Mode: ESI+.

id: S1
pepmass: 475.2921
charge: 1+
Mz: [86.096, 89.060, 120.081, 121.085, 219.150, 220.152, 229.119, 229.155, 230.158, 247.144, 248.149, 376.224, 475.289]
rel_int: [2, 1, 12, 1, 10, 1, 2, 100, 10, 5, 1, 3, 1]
C25H39N4O5+; most likely C25H38N4O5 as [M+H]+. No structure assigned. Eluted at 160 s.
Chance of each structure for C25H38N4O5 [M+H]+: CCC(C)C(NC(=O)C1CCCN1C(=O)C(Cc1ccccc1)NC(=O)C(N)C(C)C)C(=O)O (in silico) (12%); CC(C)CC(NC(=O)C1CCCN1C(=O)C(Cc1ccccc1)NC(=O)C(N)C(C)C)C(=O)O (in silico) (5%); other (83%)

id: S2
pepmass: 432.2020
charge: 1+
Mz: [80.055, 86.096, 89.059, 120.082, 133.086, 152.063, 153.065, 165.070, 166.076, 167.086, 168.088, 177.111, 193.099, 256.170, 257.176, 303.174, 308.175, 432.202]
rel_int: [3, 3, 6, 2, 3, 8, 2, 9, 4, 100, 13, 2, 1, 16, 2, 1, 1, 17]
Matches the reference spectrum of Diphenhydramine N-glucuronide. Formula C23H30NO7, ion [M]+, structure c1ccccc1C(OCC[N+](C)(C)C1OC(C(=O)O)C(O)C(O)C1O)c1ccccc1. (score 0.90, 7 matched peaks). Eluted at 162 s.

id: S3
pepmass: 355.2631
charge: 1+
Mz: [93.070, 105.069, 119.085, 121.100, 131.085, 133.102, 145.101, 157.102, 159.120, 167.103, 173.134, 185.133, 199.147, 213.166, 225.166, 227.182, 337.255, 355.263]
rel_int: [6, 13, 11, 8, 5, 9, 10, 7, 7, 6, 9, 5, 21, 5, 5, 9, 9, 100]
Ion formula C24H35O2+; adduct and structure open. Eluted at 165 s.

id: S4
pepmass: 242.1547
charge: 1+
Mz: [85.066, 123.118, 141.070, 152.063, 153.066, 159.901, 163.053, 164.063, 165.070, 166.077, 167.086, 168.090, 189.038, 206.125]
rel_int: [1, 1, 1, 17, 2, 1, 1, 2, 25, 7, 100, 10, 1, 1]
Fragment formulas: 167.086 C13H11+, 165.070 C13H9+. Ion formula C16H20NO+; adduct and structure open. Eluted at 169 s.

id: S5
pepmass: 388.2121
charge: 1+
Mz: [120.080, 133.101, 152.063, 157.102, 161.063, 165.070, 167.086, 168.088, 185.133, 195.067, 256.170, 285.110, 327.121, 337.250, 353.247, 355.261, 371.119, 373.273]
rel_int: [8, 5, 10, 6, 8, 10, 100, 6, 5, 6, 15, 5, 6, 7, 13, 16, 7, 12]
Ion formula C22H30NO5+; adduct and structure open. Likely class: Benzene and substituted derivatives. Eluted at 170 s.

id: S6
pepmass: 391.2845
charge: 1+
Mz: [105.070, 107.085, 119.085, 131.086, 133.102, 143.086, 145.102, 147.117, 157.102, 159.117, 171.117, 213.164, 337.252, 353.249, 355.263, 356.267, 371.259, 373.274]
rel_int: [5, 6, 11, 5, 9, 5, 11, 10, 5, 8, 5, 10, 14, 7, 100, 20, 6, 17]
[M+H-H2O]+ of cholic acid (C24H40O5); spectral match. CC(CCC(=O)O)C1CCC2C3C(O)CC4CC(O)CCC4(C)C3CC(O)C12C The spectrum does not separate it from Muricholic acid (CC(CCC(=O)O)C1CCC2C3C(O)C(O)C4CC(O)CCC4(C)C3CCC12C). Compound class: Lipids and lipid-like molecules / Steroids and steroid derivatives. Eluted at 179 s.

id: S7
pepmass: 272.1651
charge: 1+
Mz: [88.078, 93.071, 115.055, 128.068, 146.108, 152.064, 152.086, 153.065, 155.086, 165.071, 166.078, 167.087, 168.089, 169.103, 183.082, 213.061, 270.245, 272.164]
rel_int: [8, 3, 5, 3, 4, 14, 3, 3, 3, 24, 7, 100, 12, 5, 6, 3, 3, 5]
Ion formula C17H22NO2+; adduct and structure open. Likely class: Benzene and substituted derivatives. Eluted at 181 s.

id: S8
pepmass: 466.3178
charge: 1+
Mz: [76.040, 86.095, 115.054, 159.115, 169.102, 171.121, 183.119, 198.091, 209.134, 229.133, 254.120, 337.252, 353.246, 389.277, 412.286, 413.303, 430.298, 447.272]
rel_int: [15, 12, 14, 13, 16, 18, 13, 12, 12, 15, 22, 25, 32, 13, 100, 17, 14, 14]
[M+H]+ of C26H43NO6: glycocholic acid, CC(CCC(=O)NCC(=O)O)C1CCC2C3C(O)CC4CC(O)CCC4(C)C3CC(O)C12C, or an isomer much like it. Eluted at 182 s.
Chance of each structure for C26H43NO6 [M+H]+: glycocholic acid, CC(CCC(=O)NCC(=O)O)C1CCC2C3C(O)CC4CC(O)CCC4(C)C3CC(O)C12C (48%); CC(CCC(=O)NCC(=O)O)C1CCC2C3(O)CCC4CC(O)CCC4(C)C3CC(O)C12C (15%); glycohyocholic acid, CC(CCC(=O)NCC(=O)O)C1CCC2C3C(O)C(O)C4CC(O)CCC4(C)C3CCC12C (5%); CC(CCC(=O)O)C1CCC2C3C(O)CC4CC(O)CC(C(=O)CN)C4(C)C3CC(O)C12C (4%); other (28%)

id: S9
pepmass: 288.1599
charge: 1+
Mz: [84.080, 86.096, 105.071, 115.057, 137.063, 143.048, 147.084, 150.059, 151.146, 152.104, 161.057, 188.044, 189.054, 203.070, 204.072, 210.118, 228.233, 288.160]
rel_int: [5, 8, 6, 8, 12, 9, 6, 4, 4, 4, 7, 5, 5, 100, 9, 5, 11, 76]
Ion formula C17H22NO3+; adduct and structure open. Eluted at 191 s.

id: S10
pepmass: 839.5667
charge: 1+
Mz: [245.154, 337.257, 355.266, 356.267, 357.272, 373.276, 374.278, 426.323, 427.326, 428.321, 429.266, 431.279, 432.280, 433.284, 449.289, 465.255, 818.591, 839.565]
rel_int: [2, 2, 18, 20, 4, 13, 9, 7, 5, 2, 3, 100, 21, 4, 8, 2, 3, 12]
Peaks explained: 373.276 C24H37O3+, 355.266 C24H35O2+. Ion formula C48H80NaO10+; adduct and structure open. Likely class: Steroids and steroid derivatives. Eluted at 196 s.

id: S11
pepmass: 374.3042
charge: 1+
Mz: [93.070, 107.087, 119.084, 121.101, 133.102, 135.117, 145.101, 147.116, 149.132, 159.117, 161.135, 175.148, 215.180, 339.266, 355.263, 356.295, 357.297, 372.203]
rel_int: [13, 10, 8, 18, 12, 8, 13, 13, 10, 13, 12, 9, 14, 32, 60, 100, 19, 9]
Fragment formulas: 356.295 C24H38NO+, 339.266 C24H35O+, 215.180 C16H23+, 145.101 C11H13+, 121.101 C9H13+, 93.070 C7H9+. Best ion formula, uncertain: C24H40NO2+. Eluted at 203 s.
Chance of each structure: CC(CCC(N)=O)C1CCC2C3CC=C4CC(O)CCC4(C)C3CCC12C as [M+H]+ (10%); CC(CCC(N)=O)C1CCC2C3=CCC4CC(O)CCC4(C)C3CCC21C as [M+H]+ (4%); CC(CCC(=O)O)C1CCC2C3CCC4CC(N)CCC4(C)C3CC(O)C12C as [M+H-H2O]+ (3%); other (83%)

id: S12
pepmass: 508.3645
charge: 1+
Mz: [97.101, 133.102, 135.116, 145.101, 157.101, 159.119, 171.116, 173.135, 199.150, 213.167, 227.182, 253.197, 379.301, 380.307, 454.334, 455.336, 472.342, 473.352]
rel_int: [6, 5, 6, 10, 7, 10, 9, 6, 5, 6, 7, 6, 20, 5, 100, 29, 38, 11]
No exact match. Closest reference: trihydroxycholestanoic acid, CC(CCCC(C)C1CCC2C3C(O)CC4CC(O)CCC4(C)C3CC(O)C12C)C(=O)O ([M+H]+ 451.3418), shifted by +57.0215 (+C2H3NO). That gives C29H49NO6 ([M+H]+). The formula is firmer than the structure. Eluted at 204 s.

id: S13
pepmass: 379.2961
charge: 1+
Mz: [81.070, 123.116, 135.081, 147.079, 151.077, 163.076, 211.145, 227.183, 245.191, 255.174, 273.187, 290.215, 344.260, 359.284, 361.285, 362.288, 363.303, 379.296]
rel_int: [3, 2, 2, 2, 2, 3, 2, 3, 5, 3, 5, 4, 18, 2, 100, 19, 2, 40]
C22H39N2O3+; most likely C22H38N2O3 as [M+H]+. No structure assigned. Eluted at 209 s.

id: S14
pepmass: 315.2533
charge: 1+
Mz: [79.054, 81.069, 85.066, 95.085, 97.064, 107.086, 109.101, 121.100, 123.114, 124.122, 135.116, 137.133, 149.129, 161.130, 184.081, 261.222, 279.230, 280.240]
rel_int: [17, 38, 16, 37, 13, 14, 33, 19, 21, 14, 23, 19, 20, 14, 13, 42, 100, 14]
C18H35O4+; most likely C18H34O4 as [M+H]+. No structure assigned. Eluted at 212 s.
Chance of each structure for C18H34O4 [M+H]+: 18-hydroxy-(9,10)-epoxy-octadecanoate, O=C(O)CCCCCCCC1OC1CCCCCCCCO (10%); other (90%)

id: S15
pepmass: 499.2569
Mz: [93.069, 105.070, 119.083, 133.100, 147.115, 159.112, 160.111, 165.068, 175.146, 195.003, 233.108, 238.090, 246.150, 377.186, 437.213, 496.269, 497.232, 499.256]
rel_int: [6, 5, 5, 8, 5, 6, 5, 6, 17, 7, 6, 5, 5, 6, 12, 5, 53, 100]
No annotation. Eluted at 217 s.

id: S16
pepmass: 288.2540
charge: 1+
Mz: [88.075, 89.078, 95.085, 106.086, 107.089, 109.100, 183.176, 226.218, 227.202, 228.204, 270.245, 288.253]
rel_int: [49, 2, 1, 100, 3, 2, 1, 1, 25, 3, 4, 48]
Main product ions: 270.245 C16H32NO2+, 227.202 C14H27O2+, 106.086 C4H12NO2+, 88.075 C4H10NO+. [M+H]+ of C16H33NO3: Lauryl diethanolamide, CCCCCCCCCCCC(=O)N(CCO)CCO, or an isomer much like it. Eluted at 223 s.
Chance of each structure for C16H33NO3 [M+H]+: Lauryl diethanolamide, CCCCCCCCCCCC(=O)N(CCO)CCO (16%); other (84%)

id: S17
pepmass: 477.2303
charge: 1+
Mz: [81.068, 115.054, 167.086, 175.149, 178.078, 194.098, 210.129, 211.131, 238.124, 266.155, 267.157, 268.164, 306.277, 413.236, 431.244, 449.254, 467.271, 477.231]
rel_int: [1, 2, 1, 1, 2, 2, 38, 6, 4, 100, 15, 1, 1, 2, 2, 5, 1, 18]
Fragments: 266.155 C18H20NO+, 238.124 C16H16NO+, 210.129 C15H16N+, 167.086 C13H11+, 115.054 C9H7+. [M+H]+, C29H33ClN2O2, CN(C)C(=O)C(CCN1CCC(O)(c2ccc(Cl)cc2)CC1)(c1ccccc1)c1ccccc1, Loperamide [level 2]. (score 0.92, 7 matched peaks). Eluted at 225 s.

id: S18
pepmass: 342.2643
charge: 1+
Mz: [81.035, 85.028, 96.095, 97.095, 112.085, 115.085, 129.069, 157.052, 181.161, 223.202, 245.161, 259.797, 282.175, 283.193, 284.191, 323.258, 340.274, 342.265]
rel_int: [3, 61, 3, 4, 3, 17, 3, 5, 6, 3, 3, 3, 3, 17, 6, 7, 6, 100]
Fragment formulas: 129.069 C10H9+, 85.028 C4H5O2+, 81.035 C5H5O+. Ion formula C19H36NO4+; adduct and structure open. Likely class: Fatty Acyls. Eluted at 225 s.

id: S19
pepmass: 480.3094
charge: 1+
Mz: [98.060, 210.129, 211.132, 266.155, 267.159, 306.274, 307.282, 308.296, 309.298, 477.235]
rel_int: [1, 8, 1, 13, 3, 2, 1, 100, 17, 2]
Assigned ions: 308.296 C20H38NO+, 210.129 C15H16N+. Ion formula C23H47NO7P+; adduct and structure open. Likely class: Glycerophospholipids. Eluted at 228 s.
Chance of each structure for C23H46NO7P [M+H]+: GP-NAE 18:1, CCCCCCCCC=CCCCCCCCC(=O)NCCOP(=O)(O)OCC(O)CO (70%); other (30%)

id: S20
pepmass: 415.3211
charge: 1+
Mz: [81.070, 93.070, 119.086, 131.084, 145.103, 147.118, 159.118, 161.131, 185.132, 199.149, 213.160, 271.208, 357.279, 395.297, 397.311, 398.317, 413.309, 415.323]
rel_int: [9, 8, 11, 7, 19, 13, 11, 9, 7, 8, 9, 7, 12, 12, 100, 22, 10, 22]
Assigned ions: 397.311 C27H41O2+, 147.118 C11H15+. Ion formula C27H43O3+; adduct and structure open. Likely class: Steroids and steroid derivatives. Eluted at 228 s.

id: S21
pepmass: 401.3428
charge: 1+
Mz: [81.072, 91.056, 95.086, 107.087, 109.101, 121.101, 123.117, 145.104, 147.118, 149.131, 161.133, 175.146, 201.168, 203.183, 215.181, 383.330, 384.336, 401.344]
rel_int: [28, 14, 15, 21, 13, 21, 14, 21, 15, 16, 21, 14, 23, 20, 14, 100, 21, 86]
Ion formula C27H45O2+; adduct and structure open. Likely class: Steroids and steroid derivatives. Eluted at 229 s.
Chance of each structure for C27H44O2 [M+H]+: alfacalcidol, C=C1C(=CC=C2CCCC3(C)C2CCC3C(C)CCCC(C)C)CC(O)CC1O (25%); cholesta-5,7-dien-3beta,24S-diol, CC(C)C(O)CCC(C)C1CCC2C3=CC=C4CC(O)CCC4(C)C3CCC21C (8%); 24-oxocholest-25-en-3beta-ol, C=C(C)C(=O)CCC(C)C1CCC2C3CCC4CC(O)CCC4(C)C3CCC12C (5%); 25-epoxycholesterol, CC(CCC1OC1(C)C)C1CCC2C3CC=C4CC(O)CCC4(C)C3CCC12C (5%); Colestolone, CC(C)CCCC(C)C1CC(=O)C2=C3CCC4CC(O)CCC4(C)C3CCC21C (4%); other (53%)

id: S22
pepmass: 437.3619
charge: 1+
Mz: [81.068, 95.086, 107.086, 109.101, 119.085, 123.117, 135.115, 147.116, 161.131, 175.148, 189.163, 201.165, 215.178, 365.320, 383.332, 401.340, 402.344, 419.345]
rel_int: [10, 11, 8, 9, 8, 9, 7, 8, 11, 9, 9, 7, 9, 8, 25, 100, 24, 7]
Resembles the [M+H]+ spectrum of 5beta-Cholestane-3alpha,7alpha,26-triol (CC(CO)CCCC(C)C1CCC2C3C(O)CC4CC(O)CCC4(C)C3CCC12C, m/z 421.3676); the precursor differs by +O. Formula C27H48O4, [M+H]+. Suggests an extra oxygen (hydroxylated or oxidized form). Treat the relationship as a lead only. Eluted at 230 s.

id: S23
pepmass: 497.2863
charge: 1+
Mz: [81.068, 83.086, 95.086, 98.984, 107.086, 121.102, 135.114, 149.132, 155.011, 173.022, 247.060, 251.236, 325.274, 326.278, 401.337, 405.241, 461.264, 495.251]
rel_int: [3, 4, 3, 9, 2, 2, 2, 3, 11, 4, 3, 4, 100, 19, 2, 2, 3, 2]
Fragments: 325.274 C20H37O3+, 155.011 C3H8O5P+, 98.984 H4O4P+. C23H46O9P+; most likely C23H45O9P as [M+H]+. No structure assigned. Likely class: Glycerophospholipids. Eluted at 230 s.

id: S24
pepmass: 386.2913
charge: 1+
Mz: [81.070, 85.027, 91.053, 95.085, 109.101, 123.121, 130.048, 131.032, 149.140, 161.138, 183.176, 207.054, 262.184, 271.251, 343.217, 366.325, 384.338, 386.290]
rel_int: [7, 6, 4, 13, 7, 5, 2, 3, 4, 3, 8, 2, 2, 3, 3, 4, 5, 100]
Assigned ions: 95.085 C7H11+, 81.070 C6H9+. Level 3: CAR 14:1;O | C21H39NO5 | [M+H]+. Eluted at 232 s.

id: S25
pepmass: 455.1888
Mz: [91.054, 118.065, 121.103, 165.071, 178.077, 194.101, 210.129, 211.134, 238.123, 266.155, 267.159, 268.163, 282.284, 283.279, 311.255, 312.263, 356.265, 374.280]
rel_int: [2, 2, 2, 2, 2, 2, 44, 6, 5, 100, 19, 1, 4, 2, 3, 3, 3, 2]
No annotation. Eluted at 234 s.

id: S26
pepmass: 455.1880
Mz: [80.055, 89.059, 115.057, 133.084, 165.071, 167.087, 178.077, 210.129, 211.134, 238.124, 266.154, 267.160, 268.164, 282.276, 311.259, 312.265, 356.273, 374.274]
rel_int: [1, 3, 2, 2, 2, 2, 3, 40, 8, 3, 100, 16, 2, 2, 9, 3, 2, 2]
Not annotated. Eluted at 234 s.

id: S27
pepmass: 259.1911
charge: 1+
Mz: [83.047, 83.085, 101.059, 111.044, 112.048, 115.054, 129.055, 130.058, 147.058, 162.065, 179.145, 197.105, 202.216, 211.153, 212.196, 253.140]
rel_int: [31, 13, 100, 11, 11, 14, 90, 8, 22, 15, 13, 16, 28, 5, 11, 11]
Fragments: 129.055 C6H9O3+, 101.059 C5H9O2+. C14H27O4+; most likely C14H26O4 as [M+H]+. No structure assigned. Likely class: Fatty Acyls. Eluted at 244 s.
Chance of each structure for C14H26O4 [M+H]+: Diisobutyl adipate, CC(C)COC(=O)CCCCC(=O)OCC(C)C (32%); dibutyladipate, CCCCOC(=O)CCCCC(=O)OCCCC (11%); other (57%)

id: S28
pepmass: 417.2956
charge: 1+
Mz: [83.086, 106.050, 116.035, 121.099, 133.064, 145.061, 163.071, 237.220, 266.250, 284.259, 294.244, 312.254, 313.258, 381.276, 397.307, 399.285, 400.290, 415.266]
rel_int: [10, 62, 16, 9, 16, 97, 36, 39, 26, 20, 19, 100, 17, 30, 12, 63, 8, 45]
Fragment formulas: 399.285 C21H39N2O5+, 312.254 C18H34NO3+, 237.220 C16H29O+, 163.071 C5H11N2O4+, 145.061 C5H9N2O3+, 106.050 C3H8NO3+. C21H41N2O6+; most likely C21H40N2O6 as [M+H]+. No structure assigned. Likely class: Carboxylic acids and derivatives. Eluted at 246 s.
Chance of each structure for C21H40N2O6 [M+H]+: CCCCCCCCCCCCCC(O)CC(=O)NCC(=O)NC(CO)C(=O)O (in silico) (15%); CC(C)CCCCCCCCCCC(O)CC(=O)NCC(=O)NC(CO)C(=O)O (in silico) (6%); other (79%)

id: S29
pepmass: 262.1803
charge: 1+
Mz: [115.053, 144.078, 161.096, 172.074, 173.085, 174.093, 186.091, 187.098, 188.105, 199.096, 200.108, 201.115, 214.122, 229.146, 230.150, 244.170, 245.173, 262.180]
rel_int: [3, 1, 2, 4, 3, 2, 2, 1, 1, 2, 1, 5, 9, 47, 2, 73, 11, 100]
Fragments: 244.170 C16H22NO+, 214.122 C14H16NO+. C16H24NO2+; most likely C16H23NO2 as [M+H]+. No structure assigned. Eluted at 247 s.

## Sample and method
Sample origin: Homo sapiens
MS platform: maXis
Preparation in this study: Swab heads extracted with 90% ethanol, sonicated, dried and resuspended; RP-HPLC (Kinetex C18) with Bruker Impact HD qTOF, positive ESI, data-dependent MS/MS, 13 min gradient.
Method: RP C18 LC-MS/MS positive, maXis qTOF
Extract: 90% ethanol
Material: feces (swab extract)
Study: AMG 500 antibiotics 09222016
Tags: Fecal, American Gut, antibiotic
